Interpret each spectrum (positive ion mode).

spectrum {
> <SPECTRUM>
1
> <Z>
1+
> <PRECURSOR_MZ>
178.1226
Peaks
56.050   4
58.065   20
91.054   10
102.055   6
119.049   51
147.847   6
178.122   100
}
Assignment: Ion formula C11H16NO+; adduct and structure open. Estimated probability 1.00. It comes off at 2.4 min.
Peaks: 56.050 C3H6N+ loss of C8H10O | 58.065 C3H8N+ loss of C8H8O | 91.054 C7H7+ loss of C4H9NO | 119.049 C8H7O+ loss of C3H9N | 178.122 C11H16NO+ (precursor)
Ranked candidates for C11H16NO [M]+: (3-formylphenyl)methyl-trimethylazanium, C[N+](C)(C)Cc1cccc(C=O)c1 0.34 | (2-formylphenyl)methyl-trimethylazanium, C[N+](C)(C)Cc1ccccc1C=O 0.27 | trimethyl(phenacyl)azanium, C[N+](C)(C)CC(=O)c1ccccc1 0.16 | (4-formylphenyl)methyl-trimethylazanium, C[N+](C)(C)Cc1ccc(C=O)cc1 0.04 | not listed 0.19

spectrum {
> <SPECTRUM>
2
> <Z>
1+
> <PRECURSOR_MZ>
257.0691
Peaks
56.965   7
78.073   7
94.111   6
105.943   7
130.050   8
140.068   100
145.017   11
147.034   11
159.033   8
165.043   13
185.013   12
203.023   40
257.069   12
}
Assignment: No annotation. It comes off at 2.7 min.

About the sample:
Species: Homo sapiens
MS platform: Q Exactive
Study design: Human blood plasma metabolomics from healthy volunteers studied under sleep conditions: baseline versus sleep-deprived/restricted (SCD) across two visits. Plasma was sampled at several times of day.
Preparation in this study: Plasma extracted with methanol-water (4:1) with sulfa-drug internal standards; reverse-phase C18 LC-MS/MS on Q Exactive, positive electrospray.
Extract: methanol-water (4:1)
Time: Visit1
Sampling clock time: 5:20
Method: C18 positive mode Q Exactive
Clinical group: sleep deprivation
Material: blood plasma
Project: ONR Primary - Human-Plasma
Accession: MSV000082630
